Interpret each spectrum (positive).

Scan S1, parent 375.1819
81.071=0.35 (C6H9+)
83.050=0.27 (C5H7O+)
95.087=0.28 (C7H11+)
107.087=0.36 (C8H11+)
109.066=0.38 (C7H9O+)
109.102=0.31 (C8H13+)
119.086=0.37 (C9H11+)
121.102=0.31
123.081=0.30
131.086=0.26 (C10H11+)
133.102=0.32
135.081=0.28
145.102=0.27 (C11H13+)
157.102=0.26 (C12H13+)
159.118=0.31 (C12H15+)
161.097=0.28 (C11H13O+)
173.097=0.28 (C12H13O+)
241.123=0.26 (C16H17O2+)
255.139=0.29 (C17H19O2+)
269.119=0.28 (C17H17O3+)
269.154=0.29
297.150=0.30 (C19H21O3+ loss of C2H6O3)
311.165=0.31 (C20H23O3+ loss of CH2O2 + H2O)
315.162=0.30 (C19H23O4+ loss of C2H4O2)
329.139=0.25 (C19H21O5+ loss of C2H6O)
329.176=0.50 (C20H25O4+ loss of CH2O2)
357.171=0.39 (C21H25O5+ loss of H2O)
375.183=1.00 (precursor)
Annotation: Composition C21H27O6+; not identified further. tR 7.3 min.

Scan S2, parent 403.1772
67.055=0.24 (C5H7+)
69.071=0.23 (C5H9+)
81.071=0.41 (C6H9+)
93.071=0.44 (C7H9+)
95.050=0.28 (C6H7O+)
95.086=0.35 (C7H11+)
97.066=0.30 (C6H9O+)
105.071=0.28 (C8H9+)
107.086=0.32 (C8H11+)
109.066=0.33 (C7H9O+)
109.102=0.28 (C8H13+)
119.086=0.36 (C9H11+)
121.102=0.38
123.081=0.35
133.102=0.30
135.081=0.37
145.102=0.33 (C11H13+)
151.076=0.25 (C9H11O2+)
159.081=0.25 (C11H11O+)
161.096=0.30 (C11H13O+)
283.134=0.23 (C18H19O3+)
297.150=0.26 (C19H21O3+)
311.165=0.28 (C20H23O3+ loss of C2H4O4)
343.158=0.25
357.171=0.35 (C21H25O5+ loss of CH2O2)
385.161=0.32
385.210=0.31
403.176=1.00 (precursor)
Annotation: Composition C22H27O7+; not identified further. tR 7.3 min.

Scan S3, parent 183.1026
71.050=0.03
79.055=0.05 (C6H7+)
81.071=0.05 (C6H9+)
91.055=0.04
95.087=0.12 (C7H11+ loss of C3H4O3)
99.045=0.20 (C5H7O2+ loss of C5H8O)
105.071=0.12 (C8H9+ loss of C2H6O3)
109.066=0.15 (C7H9O+ loss of C3H6O2)
113.964=0.04
119.086=0.04
123.081=1.00
124.084=0.07
133.065=0.05 (C9H9O+ loss of CH6O2)
137.097=0.10 (C9H13O+ loss of CH2O2)
141.092=0.03
151.076=0.14 (C9H11O2+ loss of CH4O)
165.092=0.14 (C10H13O2+ loss of H2O)
183.103=0.28 (precursor)
Annotation: Composition C10H15O3+; not identified further. tR 7.3 min.

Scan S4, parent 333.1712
81.071=0.24 (C6H9+)
85.066=0.24 (C5H9O+)
93.071=0.25 (C7H9+)
95.087=0.27 (C7H11+)
107.087=0.38 (C8H11+)
109.102=0.25 (C8H13+)
119.086=0.34 (C9H11+)
121.102=0.21
123.081=0.21
133.102=0.26
157.102=0.24 (C12H13+)
159.118=0.25 (C12H15+)
171.117=0.26 (C13H15+)
185.133=0.25 (C14H17+)
187.113=0.24 (C13H15O+)
199.113=0.25 (C14H15O+)
213.128=0.23 (C15H17O+)
227.108=0.25 (C15H15O2+)
227.144=0.27 (C16H19O+)
255.139=0.21 (C17H19O2+ loss of C2H6O3)
269.154=0.35 (C18H21O2+ loss of CH2O2 + H2O)
273.114=0.21 (C16H17O4+ loss of C3H8O)
273.149=0.33 (C17H21O3+ loss of C2H4O2)
287.130=0.22 (C17H19O4+ loss of C2H6O)
287.165=0.49 (C18H23O3+ loss of CH2O2)
297.149=0.22 (C19H21O3+ loss of 2 H2O)
315.160=0.50 (C19H23O4+ loss of H2O)
333.171=1.00 (precursor)
Annotation: Composition C19H25O5+; not identified further. tR 7.4 min.

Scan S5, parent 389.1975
67.055=0.39 (C5H7+)
81.071=0.65 (C6H9+)
83.050=0.37 (C5H7O+)
93.071=0.48 (C7H9+)
95.087=0.63 (C7H11+)
105.071=0.43 (C8H9+)
107.086=0.73 (C8H11+)
109.066=0.48 (C7H9O+)
109.102=0.44 (C8H13+)
119.086=0.42 (C9H11+)
121.066=0.39 (C8H9O+)
121.102=0.48
123.081=0.49
131.086=0.39 (C10H11+)
133.102=0.45
135.081=0.49
147.081=0.41 (C10H11O+)
149.097=0.37 (C10H13O+)
157.102=0.38 (C12H13+)
159.118=0.39 (C12H15+)
171.117=0.39 (C13H15+)
297.150=0.39 (C19H21O3+ loss of C3H8O3)
311.129=0.46 (C19H19O4+ loss of C3H10O2)
325.182=0.45 (C21H25O3+ loss of CH2O2 + H2O)
343.159=0.37
343.192=0.50 (C21H27O4+ loss of CH2O2)
371.189=0.66 (C22H27O5+ loss of H2O)
389.200=1.00 (precursor)
Annotation: Composition C22H29O6+; not identified further. tR 7.4 min.

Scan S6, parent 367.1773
59.050=0.66 (C3H7O+)
81.071=0.78 (C6H9+)
83.050=0.72 (C5H7O+)
93.071=0.64 (C7H9+)
95.050=0.65 (C6H7O+)
95.087=0.83 (C7H11+)
97.066=0.57 (C6H9O+)
107.086=0.95 (C8H11+)
109.066=0.75 (C7H9O+)
109.102=0.65 (C8H13+)
119.086=0.65 (C9H11+)
121.102=0.68
123.081=1.00
133.102=0.61
135.081=0.68
137.097=0.58 (C9H13O+)
145.102=0.63 (C11H13+)
159.081=0.63 (C11H11O+)
159.117=0.59 (C12H15+)
161.097=0.64 (C11H13O+)
187.112=0.59 (C13H15O+)
215.108=0.56 (C14H15O2+)
229.123=0.62 (C15H17O2+)
243.140=0.56 (C16H19O2+)
289.145=0.67 (C17H21O4+ loss of C2H6O3)
303.161=0.58 (C18H23O4+ loss of CH2O2 + H2O)
349.167=0.89 (C19H25O6+ loss of H2O)
367.180=0.57 (precursor)
Annotation: C19H27O7+; most likely C19H26O7 as [M+H]+. No structure assigned. tR 7.4 min.

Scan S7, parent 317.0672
229.135=0.13
243.115=0.03
257.130=0.25
258.133=0.03
271.144=0.04
285.125=0.15
289.156=0.06
299.137=0.02
302.043=0.72 (C15H10O7+•)
303.047=0.09
317.067=1.00 (precursor)
Annotation: Composition C16H13O7+; not identified further. tR 7.4 min.

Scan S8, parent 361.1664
81.071=0.36 (C6H9+)
83.050=0.22 (C5H7O+)
93.071=0.26 (C7H9+)
95.086=0.34 (C7H11+)
107.086=0.34 (C8H11+)
109.066=0.26 (C7H9O+)
109.102=0.27 (C8H13+)
119.086=0.30 (C9H11+)
120.058=0.72 (C8H8O+•)
121.102=0.25
123.081=0.27
125.097=0.22 (C8H13O+)
133.102=0.31
145.102=0.26 (C11H13+)
171.117=0.22 (C13H15+)
227.143=0.21 (C16H19O+)
241.123=0.26 (C16H17O2+)
255.140=0.33 (C17H19O2+)
269.155=0.37 (C18H21O2+ loss of C2H4O4)
283.134=0.26 (C18H19O3+ loss of C2H6O3)
297.150=0.30 (C19H21O3+ loss of CH2O2 + H2O)
301.145=0.31 (C18H21O4+ loss of C2H4O2)
315.160=0.50 (C19H23O4+ loss of CH2O2)
325.144=0.22 (C20H21O4+ loss of 2 H2O)
329.067=0.24
343.156=0.58 (C20H23O5+ loss of H2O)
343.193=0.24
361.166=1.00 (precursor)
Annotation: C20H25O6+; most likely C20H24O6 as [M+H]+. No structure assigned. tR 7.4 min.

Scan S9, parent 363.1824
69.035=0.31 (C4H5O+)
81.071=0.42 (C6H9+)
83.050=0.30 (C5H7O+)
95.086=0.31 (C7H11+)
107.087=0.34 (C8H11+)
109.066=0.30 (C7H9O+)
119.086=0.33 (C9H11+)
120.058=0.69 (C8H8O+•)
121.102=0.31
123.118=0.28 (C9H15+)
133.102=0.36
145.102=0.30 (C11H13+)
161.097=0.32 (C11H13O+)
173.097=0.30 (C12H13O+)
197.134=0.28 (C15H17+)
203.107=0.29
215.108=0.32 (C14H15O2+)
229.123=0.30 (C15H17O2+)
243.138=0.29
257.155=0.35 (C17H21O2+)
271.171=0.41 (C18H23O2+ loss of C2H4O4)
285.150=0.39 (C18H21O3+ loss of C2H6O3)
299.166=0.50 (C19H23O3+ loss of CH2O2 + H2O)
303.161=0.29 (C18H23O4+ loss of C2H4O2)
317.176=0.54 (C19H25O4+ loss of CH2O2)
327.161=0.36 (C20H23O4+ loss of 2 H2O)
345.172=0.69 (C20H25O5+ loss of H2O)
363.183=1.00 (precursor)
Annotation: C20H27O6+; most likely C20H26O6 as [M+H]+. No structure assigned. tR 7.4 min.
Chance of each structure for C20H26O6 [M+H]+: Nodosin, C=C1C(=O)C23CC1CC(O)C2C12COC(O)C1C(C)(C)CCC2OC3=O (0.06); CC1COC2CC34C5CC(C(C)(C)C)C36CC(=O)OC6OC4(C(=O)O5)C12 (0.04); none of these (0.90)

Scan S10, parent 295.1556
81.071=0.81 (C6H9+)
93.071=0.59 (C7H9+)
95.050=0.51 (C6H7O+)
95.087=0.72 (C7H11+)
105.071=0.54 (C8H9+)
107.086=0.67 (C8H11+)
109.066=0.57 (C7H9O+)
109.102=0.58 (C8H13+)
111.045=0.55 (C6H7O2+)
119.086=0.75 (C9H11+)
121.102=0.60
123.081=0.76
133.102=0.75
145.102=0.57 (C11H13+)
147.081=0.52 (C10H11O+)
147.118=0.56 (C11H15+)
161.097=0.55 (C11H13O+)
171.117=0.55 (C13H15+)
175.112=0.61 (C12H15O+)
189.092=0.55 (C12H13O2+)
189.128=0.64 (C13H17O+)
203.108=0.59 (C13H15O2+ loss of C3H8O3)
217.123=0.83 (C14H17O2+ loss of C2H6O3)
231.139=0.76 (C15H19O2+ loss of CH2O2 + H2O)
235.132=0.72
249.148=0.57
277.146=0.76 (C16H21O4+ loss of H2O)
295.157=1.00 (precursor)
Annotation: C16H23O5+; most likely C16H22O5 as [M+H]+. No structure assigned. tR 7.4 min.

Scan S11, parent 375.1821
69.071=0.28 (C5H9+)
81.071=0.37 (C6H9+)
83.050=0.25 (C5H7O+)
85.029=0.27 (C4H5O2+)
93.071=0.28 (C7H9+)
95.087=0.34 (C7H11+)
105.071=0.26 (C8H9+)
107.086=0.32 (C8H11+)
109.066=0.33 (C7H9O+)
109.102=0.29 (C8H13+)
119.086=0.33 (C9H11+)
121.102=0.34
123.081=0.32
133.102=0.31
135.081=0.30
157.102=0.36 (C12H13+)
161.097=0.31 (C11H13O+)
173.096=0.28 (C12H13O+)
255.139=0.27 (C17H19O2+)
269.155=0.38 (C18H21O2+)
283.171=0.28 (C19H23O2+ loss of C2H4O4)
297.150=0.36 (C19H21O3+ loss of C2H6O3)
311.165=0.32 (C20H23O3+ loss of CH2O2 + H2O)
315.162=0.33 (C19H23O4+ loss of C2H4O2)
329.176=0.43 (C20H25O4+ loss of CH2O2)
339.161=0.25 (C21H23O4+ loss of 2 H2O)
357.172=0.44 (C21H25O5+ loss of H2O)
375.182=1.00 (precursor)
Annotation: Composition C21H27O6+; not identified further. tR 7.5 min.

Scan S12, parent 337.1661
59.050=0.18 (C3H7O+)
73.066=1.00 (C4H9O+)
81.071=0.17 (C6H9+)
87.045=0.16 (C4H7O2+)
93.071=0.16 (C7H9+)
95.086=0.20 (C7H11+)
105.071=0.16 (C8H9+)
107.087=0.22 (C8H11+)
109.066=0.17 (C7H9O+)
109.102=0.18 (C8H13+)
119.087=0.18 (C9H11+)
121.102=0.16
123.081=0.23
135.081=0.15
145.087=0.46 (C7H13O3+)
161.097=0.16 (C11H13O+)
203.107=0.15 (C13H15O2+)
213.128=0.16 (C15H17O+)
217.123=0.16 (C14H17O2+)
231.139=0.17 (C15H19O2+)
241.124=0.16 (C16H17O2+ loss of C2H8O4)
245.118=0.17 (C15H17O3+ loss of C3H8O3)
259.134=0.25 (C16H19O3+ loss of C2H6O3)
273.150=0.23 (C17H21O3+ loss of CH2O2 + H2O)
291.161=0.17 (C17H23O4+ loss of CH2O2)
301.145=0.22 (C18H21O4+ loss of 2 H2O)
319.156=0.37 (C18H23O5+ loss of H2O)
337.167=0.50 (precursor)
Annotation: C18H25O6+; most likely C18H24O6 as [M+H]+. No structure assigned. tR 7.5 min.

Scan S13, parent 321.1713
58.066=0.23
81.071=0.24 (C6H9+)
83.050=0.21 (C5H7O+)
91.055=0.85 (C7H7+)
95.086=0.24 (C7H11+)
107.086=0.25 (C8H11+)
109.066=0.25 (C7H9O+)
119.086=0.25 (C9H11+)
121.065=0.25 (C8H9O+)
123.081=0.21
133.102=0.22
145.102=0.23 (C11H13+)
159.081=0.22 (C11H11O+)
159.117=0.26 (C12H15+)
173.097=0.23 (C12H13O+)
187.113=0.22 (C13H15O+)
201.092=0.21 (C13H13O2+)
215.108=0.21 (C14H15O2+)
215.144=0.22 (C15H19O+)
228.233=0.21
243.139=0.25 (C16H19O2+ loss of C2H6O3)
257.155=0.27 (C17H21O2+ loss of CH2O2 + H2O)
261.150=0.28 (C16H21O3+ loss of C2H4O2)
275.130=0.23 (C16H19O4+ loss of C2H6O)
275.166=0.32 (C17H23O3+ loss of CH2O2)
285.149=0.21 (C18H21O3+ loss of 2 H2O)
303.161=0.56 (C18H23O4+ loss of H2O)
321.171=1.00 (precursor)
Annotation: C18H25O5+; most likely C18H24O5 as [M+H]+. No structure assigned. tR 7.5 min.

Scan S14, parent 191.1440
71.050=0.07 (C4H7O+)
91.055=0.07 (C7H7+)
93.071=0.08 (C7H9+ loss of C6H10O)
95.050=0.09 (C6H7O+ loss of C7H12)
95.087=0.09 (C7H11+ loss of C6H8O)
105.071=0.13 (C8H9+ loss of C5H10O)
107.086=0.16 (C8H11+ loss of C5H8O)
109.066=0.26 (C7H9O+ loss of C6H10)
109.102=0.60 (C8H13+ loss of C5H6O)
117.071=0.07 (C9H9+ loss of C4H10O)
119.086=0.08 (C9H11+ loss of C4H8O)
121.066=0.07 (C8H9O+ loss of C5H10)
121.102=0.13
123.081=0.09
131.086=0.32 (C10H11+ loss of C3H8O)
133.102=0.14
135.081=0.78
136.084=0.06
145.102=0.19 (C11H13+ loss of C2H6O)
147.118=0.09 (C11H15+ loss of C2H4O)
149.060=0.07
149.097=0.19 (C10H13O+ loss of C3H6)
149.133=0.07 (C11H17+ loss of C2H2O)
163.076=0.10
163.112=0.11 (C11H15O+ loss of C2H4)
173.097=0.08
173.133=0.40 (C13H17+ loss of H2O)
191.144=1.00 (precursor)
Annotation: Composition C13H19O+; not identified further. tR 7.5 min.

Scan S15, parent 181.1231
55.055=0.23 (C4H7+)
57.071=0.15 (C4H9+)
67.055=0.10 (C5H7+)
79.055=0.16 (C6H7+)
81.071=0.15 (C6H9+)
83.050=0.14 (C5H7O+ loss of C6H10O)
83.087=0.36 (C6H11+ loss of C5H6O2)
93.071=0.37 (C7H9+ loss of C4H8O2)
95.050=0.11 (C6H7O+ loss of C5H10O)
95.087=0.20 (C7H11+ loss of C4H6O2)
97.066=0.12 (C6H9O+ loss of C5H8O)
97.102=0.36 (C7H13+ loss of C4H4O2)
98.105=0.11
105.071=0.15 (C8H9+ loss of C3H8O2)
107.050=0.31 (C7H7O+ loss of C4H10O)
107.086=0.40 (C8H11+ loss of C3H6O2)
121.066=0.38 (C8H9O+ loss of C3H8O)
121.102=1.00
123.081=0.56
125.060=0.19 (C7H9O2+ loss of C4H8)
125.097=0.18 (C8H13O+ loss of C3H4O)
135.081=0.19
135.117=0.31 (C10H15+ loss of CH2O2)
139.076=0.17 (C8H11O2+ loss of C3H6)
139.112=0.12 (C9H15O+ loss of C2H2O)
145.102=0.14 (C11H13+ loss of 2 H2O)
163.112=0.62 (C11H15O+ loss of H2O)
181.123=0.60 (precursor)
Annotation: Composition C11H17O2+; not identified further. tR 7.5 min.

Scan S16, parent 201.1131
67.055=0.04
79.055=0.07 (C6H7+)
81.071=0.15 (C6H9+)
95.086=0.25 (C7H11+)
104.072=0.04
105.071=0.22 (C8H9+ loss of C2H8O4)
109.066=0.03
109.102=0.03
123.081=1.00
124.084=0.06
133.065=0.07 (C9H9O+ loss of CH8O3)
141.091=0.05 (C8H13O2+ loss of C2H4O2)
143.073=0.03
145.102=0.07
151.076=0.92 (C9H11O2+ loss of CH6O2)
152.079=0.06
157.090=0.04
159.081=0.03
159.118=0.04
169.087=0.04 (C9H13O3+ loss of CH4O)
170.097=0.17
171.105=0.21
172.109=0.04
173.097=0.07
173.133=0.04
183.103=0.07 (C10H15O3+ loss of H2O)
Annotation: C10H17O4+; most likely C10H16O4 as [M+H]+. No structure assigned. tR 7.5 min.
Chance of each structure for C10H16O4 [M+H]+: COC(=O)C1C(CC=O)CC(O)C1C (0.13); COC(=O)C1CC2CCC1C(O)C2O (0.05); 2-(4-methoxycarbonylcyclohexyl)acetic acid, COC(=O)C1CCC(CC(=O)O)CC1 (0.04); methyl 5-(5-oxooxolan-2-yl)pentanoate, COC(=O)CCCCC1CCC(=O)O1 (0.03); none of these (0.75)

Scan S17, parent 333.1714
81.071=0.20 (C6H9+)
93.071=0.21 (C7H9+)
95.087=0.26 (C7H11+)
107.086=0.26 (C8H11+)
109.102=0.21 (C8H13+)
119.086=0.23 (C9H11+)
121.102=0.21
133.102=0.19
145.102=0.21 (C11H13+)
157.102=0.21 (C12H13+)
159.118=0.26 (C12H15+)
161.097=0.19 (C11H13O+)
173.096=0.21 (C12H13O+)
185.133=0.20 (C14H17+)
187.113=0.21 (C13H15O+)
199.112=0.24 (C14H15O+)
213.128=0.22 (C15H17O+)
227.108=0.20 (C15H15O2+)
227.144=0.24 (C16H19O+)
241.160=0.23 (C17H21O+ loss of C2H4O4)
255.139=0.20 (C17H19O2+ loss of C2H6O3)
269.156=0.31 (C18H21O2+ loss of CH2O2 + H2O)
273.151=0.29 (C17H21O3+ loss of C2H4O2)
287.167=0.48 (C18H23O3+ loss of CH2O2)
297.151=0.24 (C19H21O3+ loss of 2 H2O)
301.118=0.20
315.162=0.52 (C19H23O4+ loss of H2O)
333.173=1.00 (precursor)
Annotation: Composition C19H25O5+; not identified further. tR 7.5 min.

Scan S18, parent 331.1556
81.071=0.36 (C6H9+)
85.029=0.70 (C4H5O2+)
93.071=0.25 (C7H9+)
95.050=0.25 (C6H7O+)
95.086=0.40 (C7H11+)
97.066=0.26 (C6H9O+)
105.071=0.26 (C8H9+)
107.086=0.35 (C8H11+)
109.066=0.30 (C7H9O+)
109.102=0.28 (C8H13+)
119.086=0.25 (C9H11+)
145.102=0.26 (C11H13+)
157.102=0.31 (C12H13+)
171.117=0.25 (C13H15+)
183.118=0.32 (C14H15+)
197.134=0.29 (C15H17+)
211.113=0.26 (C15H15O+)
225.128=0.35 (C16H17O+)
243.138=0.25 (C16H19O2+ loss of C3H4O3)
257.155=0.27 (C17H21O2+ loss of C2H2O3)
267.139=0.29 (C18H19O2+ loss of CH2O2 + H2O)
271.136=0.31 (C17H19O3+ loss of C2H4O2)
271.170=0.26
285.150=0.55 (C18H21O3+ loss of CH2O2)
285.186=0.33
313.145=0.42 (C19H21O4+ loss of H2O)
313.182=0.36
331.156=1.00 (precursor)
Annotation: Composition C19H23O5+; not identified further. tR 7.5 min.

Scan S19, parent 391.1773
81.071=0.36 (C6H9+)
83.050=0.29 (C5H7O+)
93.071=0.35 (C7H9+)
95.050=0.34 (C6H7O+)
95.087=0.42 (C7H11+)
97.066=0.31 (C6H9O+)
107.086=0.55 (C8H11+)
109.066=0.47 (C7H9O+)
119.086=0.41 (C9H11+)
121.102=0.38
123.081=0.30
131.086=0.29 (C10H11+)
133.102=0.40
149.024=0.99 (C8H5O3+)
161.097=0.35 (C11H13O+)
171.117=0.34 (C13H15+)
173.098=0.29 (C12H13O+)
215.108=0.33 (C14H15O2+)
267.139=0.32 (C18H19O2+)
283.171=0.29 (C19H23O2+)
285.150=0.40 (C18H21O3+)
313.145=0.45 (C19H21O4+ loss of C2H6O3)
327.160=0.52 (C20H23O4+ loss of CH2O2 + H2O)
331.155=0.38 (C19H23O5+ loss of C2H4O2)
345.171=0.38 (C20H25O5+ loss of CH2O2)
373.163=0.54
373.209=0.29
391.178=1.00 (precursor)
Annotation: C21H27O7+; most likely C21H26O7 as [M+H]+. No structure assigned. tR 7.6 min.
Chance of each structure for C21H26O7 [M+H]+: Salvinorin B, COC(=O)C1CC(O)C(=O)C2C1(C)CCC1C(=O)OC(c3ccoc3)CC12C (0.49); CC1C(C)C23C(OC(=O)C2C)OC24C(=O)OC1C32C(C)C1OC(=O)C(C)C14C (0.07); none of these (0.44)

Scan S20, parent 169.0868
67.055=0.21 (C5H7+)
79.055=0.17 (C6H7+ loss of C3H6O3)
81.071=0.60 (C6H9+ loss of C3H4O3)
91.055=0.05 (C7H7+ loss of C2H6O3)
93.071=0.06 (C7H9+ loss of C2H4O3)
95.050=0.15 (C6H7O+ loss of C3H6O2)
95.086=0.47 (C7H11+ loss of C2H2O3)
97.066=0.05 (C6H9O+ loss of C3H4O2)
105.071=0.12 (C8H9+ loss of CH2O2 + H2O)
107.086=0.07 (C8H11+ loss of CH2O3)
109.066=0.69 (C7H9O+ loss of C2H4O2)
109.102=0.11
111.045=0.09 (C6H7O2+ loss of C3H6O)
111.081=0.06 (C7H11O+ loss of C2H2O2)
112.077=0.10
113.061=0.08 (C6H9O2+ loss of C3H4O)
123.081=1.00
123.118=0.31
124.085=0.07
125.060=0.06 (C7H9O2+ loss of C2H4O)
127.076=0.10 (C7H11O2+ loss of C2H2O)
137.060=0.49 (C8H9O2+ loss of CH4O)
141.091=0.06 (C8H13O2+ loss of CO)
146.962=0.07
151.040=0.06
151.076=0.21 (C9H11O2+ loss of H2O)
151.112=0.07
169.087=0.35 (precursor)
Annotation: Composition C9H13O3+; not identified further. tR 7.6 min.

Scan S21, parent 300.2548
55.055=0.06 (C4H7+)
56.051=0.05 (C3H6N+)
59.050=0.06 (C3H7O+)
69.071=0.05 (C5H9+)
81.071=0.07 (C6H9+)
93.071=0.04 (C7H9+)
95.087=0.19 (C7H11+)
97.066=0.04 (C6H9O+)
97.102=0.10 (C7H13+)
100.113=0.49 (C6H14N+)
107.086=0.04 (C8H11+)
109.102=0.07 (C8H13+)
111.045=0.04
114.129=0.54 (C7H16N+)
119.086=0.05 (C9H11+)
123.081=0.08
133.102=0.05
140.108=0.31 (C8H14NO+)
154.123=0.14 (C9H16NO+)
172.134=1.00 (C9H18NO2+)
173.137=0.07
185.081=0.06
186.150=0.40 (C10H20NO2+)
213.128=0.04
226.218=0.05 (C14H28NO+ loss of C3H6O2)
241.125=0.05
255.139=0.04
300.256=0.07 (precursor)
Annotation: Ion formula probably C17H34NO3+. tR 7.6 min.

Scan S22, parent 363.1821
81.071=0.34 (C6H9+)
93.071=0.31 (C7H9+)
95.087=0.41 (C7H11+)
107.086=0.48 (C8H11+)
109.066=0.29 (C7H9O+)
109.102=0.31 (C8H13+)
119.087=0.34 (C9H11+)
120.058=0.30 (C8H8O+•)
121.102=0.35
123.081=0.33
133.102=0.32
135.081=0.32
145.102=0.31 (C11H13+)
157.101=0.29 (C12H13+)
159.117=0.31 (C12H15+)
161.097=0.29 (C11H13O+)
171.118=0.32 (C13H15+)
229.122=0.29
239.145=0.29 (C17H19O+)
257.154=0.31 (C17H21O2+)
271.168=0.32
285.150=0.32 (C18H21O3+ loss of C2H6O3)
299.166=0.41 (C19H23O3+ loss of CH2O2 + H2O)
303.161=0.28 (C18H23O4+ loss of C2H4O2)
317.177=0.45 (C19H25O4+ loss of CH2O2)
327.161=0.39 (C20H23O4+ loss of 2 H2O)
345.172=0.75 (C20H25O5+ loss of H2O)
363.182=1.00 (precursor)
Annotation: C20H27O6+; most likely C20H26O6 as [M+H]+. No structure assigned. tR 7.6 min.

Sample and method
Listed for the study as a whole: Synechococcus, environmental samples
Acquired on: Q Exactive
Method: Pos mode, MS2
Data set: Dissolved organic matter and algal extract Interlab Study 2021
